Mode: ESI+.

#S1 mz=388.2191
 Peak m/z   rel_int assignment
   83.061     26.00 C4H7N2+
   84.045     80.71 C4H6NO+
   84.081     34.23 C5H10N+
   86.097    100.00 C5H12N+
   89.060      6.99 C4H9O2+
  101.071     26.81 C4H9N2O+
  102.055      8.10 C4H8NO2+
  116.071      9.22 C5H10NO2+
  128.082     35.03 C5H10N3O+
  129.066     76.51 C5H9N2O2+
  129.102     28.44 C6H13N2O+
  132.102     27.32 C6H14NO2+
  143.118     15.84 C7H15N2O+
  146.092     11.46 C5H12N3O2+
  171.113      6.96 C8H15N2O2+
  186.087      8.25 C7H12N3O3+
  195.077     12.92 C9H11N2O3+
  197.128     21.58 C10H17N2O2+
  200.139     12.13 C9H18N3O2+
  211.120     25.54 C9H15N4O2+
  212.103     24.51 C9H14N3O3+
  223.072      9.09
  239.114     32.69 C10H15N4O3+
  239.149     10.97 C10H23O6+
  240.098     78.56 C10H14N3O4+
  242.150     12.94 C11H20N3O3+
  243.134     19.56 C11H19N2O4+
  257.124     17.66 C10H17N4O4+
  307.082      7.09
  325.092      8.05
  335.075      7.35
  335.113      7.26
  353.087     15.36
  353.182     13.04 C16H25N4O5+ (loss of H2O + NH3)
  354.165      8.19
  370.209     59.47 C16H28N5O5+ (loss of H2O)
Call: Ion C16H30N5O6+, likely [M+H]+ of C16H29N5O6; structure open. Estimated probability 1.00. Elutes at 130 s.

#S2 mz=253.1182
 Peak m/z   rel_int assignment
   84.081      9.11 C5H10N+
   86.097      3.92 C5H12N+
   87.045      3.87
   87.056      4.71 C3H7N2O+
   89.060      6.85
   91.055      3.19
   93.070      2.47
  103.039     10.57
  105.011      2.67
  105.070      3.20   C8H9+
  120.081     79.93 C8H10N+
  121.086      2.56
  129.103      6.32 C6H13N2O+
  130.086      3.04 C6H12NO2+
  131.049      2.48  C9H7O+
  131.070      2.81
  133.086      4.89
  140.068      2.42
  144.081      2.09 C10H10N+
  147.113      2.79
  149.060      2.39 C9H9O2+
  151.075      2.12
  154.084      2.11
  162.091      3.84 C10H12NO+ (loss of C2H5NO3)
  166.086    100.00 C9H12NO2+ (loss of C3H5NO2)
  200.070      2.23
  207.113     24.49 C11H15N2O2+ (loss of CH2O2)
  235.110      8.78
  253.117     25.66 C12H17N2O4+ precursor
Call: Formula C12H16N2O4, ion [M+H]+. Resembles Ser-phe (NC(CO)C(=O)NC(Cc1ccccc1)C(=O)O) but not peak for peak; possibly an isomer. Elutes at 141 s.

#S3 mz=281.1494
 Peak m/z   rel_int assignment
   84.045      4.65 C4H6NO+
   84.081      9.00 C5H10N+
   86.097     11.47 C5H12N+
   91.055      5.09   C7H7+
  119.049      5.66  C8H7O+
  120.081      4.86 C8H10N+
  121.065      3.26
  122.071     10.99
  123.044      2.81
  123.079     34.28
  129.102      7.34 C6H13N2O+
  136.076    100.00 C8H10NO+
  147.044      3.62
  147.113      2.00
  162.041      3.51
  165.055     26.54 C9H9O3+
  165.076      4.37
  182.081     57.57 C9H12NO3+ (loss of C5H9NO)
  235.106      2.67
  235.145      6.32 C13H19N2O2+ (loss of CH2O2)
  245.129      9.48 C14H17N2O2+ (loss of 2 H2O)
  263.102      4.24
  263.138      8.58 C14H19N2O3+ (loss of H2O)
  281.150     58.89 C14H21N2O4+ precursor
Call: Ion C14H21N2O4+, likely [M+H]+ of C14H20N2O4; structure open. Class: Carboxylic acids and derivatives. Estimated probability 0.98. Elutes at 112 s.

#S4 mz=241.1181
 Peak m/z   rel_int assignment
  107.086      2.45
  121.101      2.60
  123.081      2.11
  136.064      3.01
  148.063      2.93
  149.071     16.94 C8H9N2O+ (loss of C3H8O3)
  151.087     23.36 C8H11N2O+ (loss of C3H6O3)
  163.087     39.77 C9H11N2O+ (loss of C2H6O3)
  166.074      4.22
  176.058      3.69
  181.098     10.72 C9H13N2O2+ (loss of C2H4O2)
  205.123      2.69
  208.084     22.69 C10H12N2O3+•
  211.108     11.25 C10H15N2O3+ (loss of CH2O)
  223.108    100.00 C11H15N2O3+ (loss of H2O)
  241.120     10.44 C11H17N2O4+ precursor
Call: Ion C11H17N2O4+, likely [M+H]+ of C11H16N2O4; structure open. Estimated probability 0.99. Elutes at 29 s.

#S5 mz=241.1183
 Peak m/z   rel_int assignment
   81.071      2.31
   84.081      3.85
   86.097      2.57
   93.070      2.41
   95.050      2.35
   95.086      2.11
   99.045      2.02
  105.070      2.27
  107.086      5.06  C8H11+
  109.065      2.74
  109.101      2.09
  110.072      2.54
  120.081      3.32
  121.065      2.07
  121.101      2.97
  123.081      3.71
  125.096      4.29 C8H13O+
  128.032      4.09
  129.103      2.78
  135.080      2.63
  136.063      4.20
  137.096      2.90
  148.063      2.20
  149.071     20.80 C8H9N2O+ (loss of C3H8O3)
  151.087     23.61 C8H11N2O+ (loss of C3H6O3)
  163.087     37.67 C9H11N2O+ (loss of C2H6O3)
  166.074      5.11
  167.070      3.07
  176.058      4.13
  181.098     11.03 C9H13N2O2+ (loss of C2H4O2)
  205.122      4.02
  208.084     28.74 C10H12N2O3+•
  211.107     11.13 C10H15N2O3+ (loss of CH2O)
  223.108    100.00 C11H15N2O3+ (loss of H2O)
  241.118     21.95 C11H17N2O4+ precursor
Call: Ion C11H17N2O4+, likely [M+H]+ of C11H16N2O4; structure open. Estimated probability 0.99. Elutes at 82 s.

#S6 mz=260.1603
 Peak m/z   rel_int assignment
   83.061     32.47 C4H7N2+
   84.045     30.13 C4H6NO+
   84.081      2.69
   86.097     55.76 C5H12N+
  101.071      6.53 C4H9N2O+
  129.066      6.88 C5H9N2O2+
  129.102      2.69
  132.102     37.65 C6H14NO2+
  141.066      3.89
  143.118     33.72 C7H15N2O+
  171.113      7.15 C8H15N2O2+ (loss of C3H7NO2)
  196.144     15.11 C10H18N3O+ (loss of CH2O2 + H2O)
  197.128     45.56 C10H17N2O2+ (loss of CH5NO2)
  225.124      4.17 C11H17N2O3+ (loss of H2O + NH3)
  242.150    100.00 C11H20N3O3+ (loss of H2O)
  243.134     43.53 C11H19N2O4+ (loss of NH3)
  260.162      4.99 C11H22N3O4+ precursor
Call: Ion C11H22N3O4+, likely [M+H]+ of C11H21N3O4; structure open. Estimated probability 0.99. Elutes at 107 s.
Possible structures for C11H21N3O4 [M+H]+ (probability): Gln-Ile, CCC(C)C(NC(=O)C(N)CCC(N)=O)C(=O)O (10%); Gln-Leu, CC(C)CC(NC(=O)C(N)CCC(N)=O)C(=O)O (6%); none of these (84%)

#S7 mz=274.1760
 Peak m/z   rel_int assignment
   84.045      4.23 C4H6NO+
   84.081      9.80 C5H10N+
   86.097     57.67 C5H12N+
  115.087    100.00 C5H11N2O+
  118.087      2.76
  120.081      2.79
  129.102     28.64 C6H13N2O+
  132.102     53.37 C6H14NO2+
  143.082     62.11 C6H11N2O2+
  144.066      4.89 C6H10NO3+
  157.097      5.52 C7H13N2O2+
  157.134      8.25 C8H17N2O+
  161.092      6.03 C6H13N2O3+
  203.139     22.05 C9H19N2O3+ (loss of C3H5NO)
  274.179      5.85 C12H24N3O4+ precursor
Call: Ion C12H24N3O4+, likely [M+H]+ of C12H23N3O4; structure open. Estimated probability 0.98. Elutes at 139 s.
Possible structures for C12H23N3O4 [M+H]+ (probability): Ala-Ala-Leu, CC(C)CC(NC(=O)C(C)NC(=O)C(C)N)C(=O)O (19%); Ala-Ala-Ile, CCC(C)C(NC(=O)C(C)NC(=O)C(C)N)C(=O)O (14%); none of these (67%)

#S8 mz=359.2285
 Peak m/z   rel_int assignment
   84.045     15.21 C4H6NO+
   84.081     17.03 C5H10N+
   86.097     65.91 C5H12N+
  101.071      5.87 C4H9N2O+
  115.087      3.67
  116.071      4.11 C5H10NO2+
  129.102     17.83 C6H13N2O+
  130.050     53.96 C5H8NO3+
  133.061      3.30
  143.118      3.14
  147.076    100.00 C5H11N2O3+
  147.113      3.21
  161.092      8.10 C6H13N2O3+
  167.082      3.50
  171.113      3.04
  171.149     14.42 C9H19N2O+
  185.165     35.89 C10H21N2O+
  186.100     11.24
  199.107      3.27
  199.144      7.74 C10H19N2O2+
  199.180      9.96 C11H23N2O+
  200.115      5.72
  211.119      7.02 C9H15N4O2+
  211.144      3.43
  213.087      7.53 C9H13N2O4+
  213.160     12.84 C11H21N2O2+
  227.139     56.27 C11H19N2O3+
  227.176      3.38
  245.133      5.07
  246.157     20.42
  246.182      3.56
  251.140      3.76
  260.160     13.19 C11H22N3O4+ (loss of C5H9NO)
  271.129     50.26 C12H19N2O5+ (loss of C4H12N2)
  300.167     27.57 C14H24N2O5+•
  344.158     17.56
Call: Ion C16H31N4O5+, likely [M+H]+ of C16H30N4O5; structure open. Class: Polypeptides. Estimated probability 0.97. Elutes at 98 s.

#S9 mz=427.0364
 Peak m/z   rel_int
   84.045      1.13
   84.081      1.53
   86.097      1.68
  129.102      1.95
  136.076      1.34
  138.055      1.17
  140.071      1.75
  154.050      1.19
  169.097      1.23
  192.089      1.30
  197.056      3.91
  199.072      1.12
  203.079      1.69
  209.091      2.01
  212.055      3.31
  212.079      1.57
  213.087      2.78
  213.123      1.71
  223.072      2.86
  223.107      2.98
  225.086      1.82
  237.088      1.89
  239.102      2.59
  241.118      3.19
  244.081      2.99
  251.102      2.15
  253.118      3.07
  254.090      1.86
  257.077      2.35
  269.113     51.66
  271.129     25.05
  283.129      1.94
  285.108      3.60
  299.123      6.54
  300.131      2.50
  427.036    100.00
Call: No annotation. Elutes at 125 s.

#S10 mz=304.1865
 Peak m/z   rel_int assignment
   84.045      4.37 C4H6NO+
   84.081      3.87
   86.097    100.00 C5H12N+
  101.071     11.09 C4H9N2O+
  102.055      2.29
  110.071      3.37
  116.071      2.01
  120.066     11.50 C4H10NO3+
  120.081      2.67
  127.087     10.69 C6H11N2O+
  129.102      3.20
  130.050      4.88 C5H8NO3+
  136.062      3.25
  142.123      7.09 C8H16NO+
  143.118     16.36 C7H15N2O+
  155.081      4.45 C7H11N2O2+
  157.134     60.55 C8H17N2O+
  171.113      2.17
  173.092     15.11 C7H13N2O3+
  185.128     22.53 C9H17N2O2+
  187.144     83.89 C9H19N2O2+
  191.103      8.03 C7H15N2O4+
  201.087      2.32
  201.123     11.07 C9H17N2O3+
  215.139     21.69 C10H19N2O3+ (loss of C3H7NO2)
  286.176      9.84 C13H24N3O4+ (loss of H2O)
Call: Ion C13H26N3O5+, likely [M+H]+ of C13H25N3O5; structure open. Class: Polypeptides. Estimated probability 1.00. Elutes at 89 s.
Possible structures for C13H25N3O5 [M+H]+ (probability): Leu-Ala-Thr, CC(C)CC(N)C(=O)NC(C)C(=O)NC(C(=O)O)C(C)O (11%); none of these (89%)

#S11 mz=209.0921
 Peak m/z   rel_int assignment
   81.070      3.13
   84.045      4.48
   84.081     11.09
   86.097     16.63
   87.045      7.03
   91.055      3.71
   94.066    100.00  C6H8N+
   95.050      5.31
   99.008     12.49 C4H3O3+
  103.039     10.07
  104.050      4.96  C7H6N+
  107.086      4.96
  109.065      3.42
  118.065     16.39 C8H8N+ (loss of C2H5NO3)
  120.045     24.73 C7H6NO+ (loss of C3H7NO2)
  121.065      3.38
  121.101      3.91
  129.102      9.48
  131.085      3.09
  132.045      6.84 C8H6NO+ (loss of C2H7NO2)
  135.081      4.06
  136.076     41.53 C8H10NO+ (loss of C2H3NO2)
  145.101      3.26
  146.060     73.58 C9H8NO+ (loss of CH5NO2)
  149.096      6.48
  150.055     34.47 C8H8NO2+ (loss of C2H5NO)
  163.087     10.18 C9H11N2O+ (loss of CH2O2)
  163.112      4.17
  164.070     10.28 C9H10NO2+ (loss of CH3NO)
  174.055     41.65 C10H8NO2+ (loss of H2O + NH3)
  181.098      4.20
  191.082      5.35
  191.104      3.99
  191.142      2.74
  192.065     72.66 C10H10NO3+ (loss of NH3)
  209.093     24.15 C10H13N2O3+ precursor
Call: Tentative: Kynurenine (C10H12N2O3, [M+H]+), Nc1ccccc1C(=O)CC(N)C(=O)O, or a close isomer. Elutes at 84 s.

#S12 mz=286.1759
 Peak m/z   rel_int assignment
   84.045      2.42
   84.081      8.13 C5H10N+
   86.097     13.18 C5H12N+
  116.071    100.00 C5H10NO2+
  129.102      6.45 C6H13N2O+
  130.087      2.15
  141.102      5.85 C7H13N2O+
  143.118     45.24 C7H15N2O+
  169.097      4.82 C8H13N2O2+
  171.113     10.05 C8H15N2O2+
  173.092     24.73 C7H13N2O3+
  183.149      5.70 C10H19N2O+
  211.144      2.82
  215.139      4.55 C10H19N2O3+ (loss of C3H5NO)
  286.173      5.78 C13H24N3O4+ precursor
Call: Ion C13H24N3O4+, likely [M+H]+ of C13H23N3O4; structure open. Estimated probability 0.97. Elutes at 109 s.
Possible structures for C13H23N3O4 [M+H]+ (probability): Gly-Leu-Pro, CC(C)CC(NC(=O)CN)C(=O)N1CCCC1C(=O)O (14%); Ala-Val-Pro, CC(N)C(=O)NC(C(=O)N1CCCC1C(=O)O)C(C)C (9%); Gly-Ile-Pro, CCC(C)C(NC(=O)CN)C(=O)N1CCCC1C(=O)O (6%); CC(C)CC(N)C(=O)NCC(=O)N1CCCC1C(=O)O (6%); Val-Ala-Pro, CC(NC(=O)C(N)C(C)C)C(=O)N1CCCC1C(=O)O (3%); none of these (62%)

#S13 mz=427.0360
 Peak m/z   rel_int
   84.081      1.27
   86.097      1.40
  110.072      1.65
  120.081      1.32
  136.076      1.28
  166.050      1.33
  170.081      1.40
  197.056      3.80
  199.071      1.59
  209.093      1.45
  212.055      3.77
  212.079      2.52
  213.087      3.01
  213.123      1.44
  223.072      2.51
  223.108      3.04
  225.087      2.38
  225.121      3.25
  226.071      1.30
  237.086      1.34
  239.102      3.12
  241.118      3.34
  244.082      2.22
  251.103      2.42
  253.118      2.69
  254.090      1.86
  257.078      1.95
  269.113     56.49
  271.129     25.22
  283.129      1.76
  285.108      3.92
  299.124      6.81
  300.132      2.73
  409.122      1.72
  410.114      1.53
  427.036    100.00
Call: Unknown. Elutes at 106 s.

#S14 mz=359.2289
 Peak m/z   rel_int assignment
   84.045      3.98
   84.081     58.98 C5H10N+
   86.097     51.42 C5H12N+
   87.056      2.06
  101.108      4.36 C5H13N2+
  102.055      2.13
  116.071      2.51
  129.102    100.00 C6H13N2O+
  133.061      8.41 C4H9N2O3+
  143.118      8.35 C7H15N2O+
  147.077      2.78
  171.113      7.97 C8H15N2O2+
  183.149      9.17 C10H19N2O+
  185.165      9.33 C10H21N2O+
  186.100      3.67
  189.123      8.17 C8H17N2O3+
  197.165      2.87
  199.181     21.53 C11H23N2O+
  210.160      2.13
  211.145      2.21
  213.160      3.99
  227.139     14.20 C11H19N2O3+
  227.175      7.20
  228.171      8.26 C11H22N3O2+
  231.170      4.41 C11H23N2O3+
  246.145      2.60
  271.129     13.34 C12H19N2O5+ (loss of C4H12N2)
  300.168      6.86
  344.158      4.12
Call: Ion C16H31N4O5+, likely [M+H]+ of C16H30N4O5; structure open. Estimated probability 0.95. Elutes at 136 s.

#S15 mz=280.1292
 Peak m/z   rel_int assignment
   84.081      6.19 C5H10N+
   86.097      9.73 C5H12N+
   87.056     12.78 C3H7N2O+
   91.055      6.05 C7H7+ benzyl/tropylium
  103.055      2.78   C8H7+
  120.081    100.00 C8H10N+ phenylalanine immonium
  129.102      7.31
  130.065      3.37  C9H8N+
  131.049      4.16  C9H7O+
  166.086     11.18 C9H12NO2+
  172.076      4.41 C11H10NO+
  175.087     24.93 C10H11N2O+
  177.102     72.56 C10H13N2O+
  182.060      4.40 C12H8NO+ (loss of CH10N2O3)
  200.071     44.12 C12H10NO2+ (loss of CH8N2O2)
  203.081      2.19 C11H11N2O2+ (loss of C2H7NO2)
  205.097      8.30
  217.097      3.40 C12H13N2O2+ (loss of CH5NO2)
  221.092     19.10 C11H13N2O3+ (loss of C2H5NO)
  223.108      2.88
  228.065      2.62
  234.124      6.33 C12H16N3O2+ (loss of CH2O2)
  245.092      5.46 C13H13N2O3+ (loss of H2O + NH3)
  246.076     26.03
  263.103      9.63 C13H15N2O4+ (loss of NH3)
Call: asparaginyl-phenylalanine, C13H17N3O4, [M+H]+, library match (level 2). SMILES NC(=O)CC(N)C(=O)NC(Cc1ccccc1)C(=O)O Isomers are not excluded. Elutes at 140 s.

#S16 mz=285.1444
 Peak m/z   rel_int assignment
   79.055      1.07   C6H7+
   80.949      1.25
   81.070      1.10   C6H9+
   84.045      1.61 C4H6NO+
   84.081      3.80 C5H10N+
   86.097      5.86 C5H12N+
   91.055      1.54   C7H7+
   93.070      1.41   C7H9+
   95.086      1.16  C7H11+
   97.065      1.44  C6H9O+
  102.056      1.08 C4H8NO2+
  105.070      1.37   C8H9+
  109.065      1.64  C7H9O+
  109.102      1.12  C8H13+
  110.072      4.15
  116.071      2.34 C5H10NO2+
  119.086      1.35  C9H11+
  121.065      1.26  C8H9O+
  123.081      1.36 C8H11O+
  129.103      2.27 C6H13N2O+
  135.080      1.42 C9H11O+
  155.082      1.11 C7H11N2O2+
  163.076      1.26 C10H11O2+
  175.075      1.06 C11H11O2+
  177.091      1.07 C11H13O2+
  195.113      1.92 C10H15N2O2+ (loss of C3H6O3)
  197.092     18.13 C9H13N2O3+ (loss of C4H8O2)
  209.092      1.54 C10H13N2O3+ (loss of C3H8O2)
  226.131     10.15 C11H18N2O3+•
  234.094      1.23
  239.104      2.37 C11H15N2O4+ (loss of C2H6O)
  241.082      9.77 C10H13N2O5+ (loss of C3H8)
  262.142      1.36
  267.134      1.49 C13H19N2O4+ (loss of H2O)
  270.121      8.99 C12H18N2O5+•
  285.145    100.00 C13H21N2O5+ precursor
Call: C13H20N2O5, seen as [M+H]+; assigned to Palythene, CC=CNC1=C(OC)C(=NCC(=O)O)CC(O)(CO)C1. Estimated probability 0.99. Elutes at 90 s.
Possible structures for C13H20N2O5 [M+H]+ (probability): Palythene, CC=CNC1=C(OC)C(=NCC(=O)O)CC(O)(CO)C1 (99%); none of these (1%)

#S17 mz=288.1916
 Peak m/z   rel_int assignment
   84.045      3.39
   84.081      9.04 C5H10N+
   86.097    100.00 C5H12N+
  129.102      7.84 C6H13N2O+
  175.106      8.39
  175.122      3.44
  185.165     83.35 C10H21N2O+
  189.123     10.53 C8H17N2O3+ (loss of C5H9NO)
  213.160     26.81 C11H21N2O2+ (loss of C2H5NO2)
Call: Ion C13H26N3O4+, likely [M+H]+ of C13H25N3O4; structure open. Estimated probability 1.00. Elutes at 108 s.

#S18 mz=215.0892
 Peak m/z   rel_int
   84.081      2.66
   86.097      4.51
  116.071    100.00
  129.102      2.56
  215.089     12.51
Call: Unassigned. Elutes at 65 s.

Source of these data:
Source given for the study: environmental samples
Mass spectrometer: Q Exactive
Material: seawater dissolved organic matter
Extract: PPL solid-phase extraction
Study: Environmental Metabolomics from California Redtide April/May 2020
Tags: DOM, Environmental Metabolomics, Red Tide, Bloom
